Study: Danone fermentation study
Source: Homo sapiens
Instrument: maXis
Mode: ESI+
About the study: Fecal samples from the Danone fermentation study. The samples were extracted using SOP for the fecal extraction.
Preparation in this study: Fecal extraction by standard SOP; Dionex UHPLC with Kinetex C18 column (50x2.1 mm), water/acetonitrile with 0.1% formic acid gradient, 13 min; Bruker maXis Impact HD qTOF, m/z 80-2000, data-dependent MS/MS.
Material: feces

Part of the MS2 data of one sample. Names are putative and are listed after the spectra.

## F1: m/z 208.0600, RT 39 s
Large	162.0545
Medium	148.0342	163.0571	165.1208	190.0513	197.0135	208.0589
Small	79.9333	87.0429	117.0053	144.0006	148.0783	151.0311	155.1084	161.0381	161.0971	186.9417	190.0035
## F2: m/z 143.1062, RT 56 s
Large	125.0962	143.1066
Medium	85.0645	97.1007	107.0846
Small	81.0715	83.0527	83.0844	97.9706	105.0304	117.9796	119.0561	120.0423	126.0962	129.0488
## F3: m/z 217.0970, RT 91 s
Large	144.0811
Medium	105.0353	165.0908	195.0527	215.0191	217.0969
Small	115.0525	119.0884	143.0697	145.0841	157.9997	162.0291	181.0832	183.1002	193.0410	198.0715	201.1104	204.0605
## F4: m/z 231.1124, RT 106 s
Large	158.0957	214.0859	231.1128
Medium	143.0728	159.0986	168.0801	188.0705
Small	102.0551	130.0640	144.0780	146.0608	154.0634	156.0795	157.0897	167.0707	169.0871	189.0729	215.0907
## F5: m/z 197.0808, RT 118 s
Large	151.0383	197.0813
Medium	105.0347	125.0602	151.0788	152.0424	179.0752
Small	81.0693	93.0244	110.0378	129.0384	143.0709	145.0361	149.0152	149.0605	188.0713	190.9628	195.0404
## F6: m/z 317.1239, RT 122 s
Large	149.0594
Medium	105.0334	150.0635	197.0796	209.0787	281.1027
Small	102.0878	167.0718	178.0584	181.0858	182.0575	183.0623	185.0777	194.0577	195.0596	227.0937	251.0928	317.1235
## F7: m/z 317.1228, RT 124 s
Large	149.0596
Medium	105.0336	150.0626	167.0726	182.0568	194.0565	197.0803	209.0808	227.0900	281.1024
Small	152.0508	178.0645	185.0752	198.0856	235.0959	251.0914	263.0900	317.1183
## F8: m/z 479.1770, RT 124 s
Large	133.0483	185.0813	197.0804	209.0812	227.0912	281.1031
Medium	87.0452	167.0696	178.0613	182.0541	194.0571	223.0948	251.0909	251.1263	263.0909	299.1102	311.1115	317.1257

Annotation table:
F1 (208.0600): The ion is C10H10NO4+. Confidence 0.93.
Peak formulas, by exact mass: 208.0589 C10H10NO4+ (precursor) | 162.0545 C9H8NO2+ loss of CH2O2 | 87.0429 C4H7O2+ loss of C6H3NO2
F2 (143.1062): Ion C8H15O2+, likely [M+H]+ of C8H14O2; structure open. Confidence 0.95.
Peak formulas, by exact mass: 143.1066 C8H15O2+ (precursor) | 125.0962 C8H13O+ loss of H2O | 107.0846 C8H11+ loss of 2 H2O | 97.1007 C7H13+ loss of CH2O2 | 85.0645 C5H9O+ loss of C3H6O | 83.0844 C6H11+ loss of C2H4O2
Structure candidates for C8H14O2 [M+H]+, most likely first: CCCC1CCCC(=O)O1 (38%) | gamma-Octanolactone, CCCCC1CCC(=O)O1 (12%) | something else (50%)
F3 (217.0970): Ion C12H13N2O2+, likely [M+H]+ of C12H12N2O2; structure open.
Peak formulas, by exact mass: 217.0969 C12H13N2O2+ (precursor) | 144.0811 C10H10N+ loss of C2H3NO2
F4 (231.1124): Putatively Tetrahydroharman-3-carboxylic acid (C13H14N2O2, [M+H]+): CC1NC(C(=O)O)Cc2c1[nH]c1ccccc21.
Peak formulas, by exact mass: 231.1128 C13H15N2O2+ (precursor) | 214.0859 C13H12NO2+ loss of NH3 | 188.0705 C11H10NO2+ loss of C2H5N | 168.0801 C12H10N+ loss of CH5NO2 | 158.0957 C11H12N+ loss of C2H3NO2 | 143.0728 C10H9N+• | 130.0640 C9H8N+ indolylmethyl (quinolinium) | 102.0551 C4H8NO2+ loss of C9H7N
F5 (197.0808): Ion C10H13O4+, likely [M+H]+ of C10H12O4; structure open.
Peak formulas, by exact mass: 197.0813 C10H13O4+ (precursor) | 151.0383 C8H7O3+ loss of C2H6O | 125.0602 C7H9O2+ loss of C3H4O2 | 81.0693 C6H9+ loss of C4H4O4
F6 (317.1239): The ion is C14H21O8+. May be an in-source fragment.
Peak formulas, by exact mass: 317.1235 C14H21O8+ (precursor) | 281.1027 C14H17O6+ loss of 2 H2O | 197.0796 C10H13O4+ loss of C4H8O4 | 149.0594 C9H9O2+ loss of C5H12O6 | 105.0334 C7H5O+
F7 (317.1228): The ion is C14H21O8+. May be an in-source fragment. Confidence 0.98.
Peak formulas, by exact mass: 281.1024 C14H17O6+ loss of 2 H2O | 263.0900 C14H15O5+ loss of 3 H2O | 227.0900 C11H15O5+ loss of C3H6O3 | 209.0808 C11H13O4+ loss of C3H8O4 | 197.0803 C10H13O4+ loss of C4H8O4 | 194.0565 C10H10O4+• | 182.0568 C9H10O4+• | 149.0596 C9H9O2+ loss of C5H12O6 | 105.0336 C7H5O+
F8 (479.1770): [M+H]+ of C20H30O13. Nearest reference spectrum Kelampayoside A, COc1cc(OC2OC(COC3OCC(O)(CO)C3O)C(O)C(O)C2O)cc(OC)c1OC; the fit is partial, so an isomer is as likely.
Peak formulas, by exact mass: 311.1115 C15H19O7+ loss of C5H12O6 | 299.1102 C14H19O7+ loss of C6H12O6 | 263.0909 C14H15O5+ | 251.0909 C13H15O5+ | 227.0912 C11H15O5+ | 223.0948 C12H15O4+ | 209.0812 C11H13O4+ | 197.0804 C10H13O4+ | 194.0571 C10H10O4+• | 185.0813 C9H13O4+ | 178.0613 C10H10O3+• | 167.0696 C9H11O3+ | 133.0483 C5H9O4+
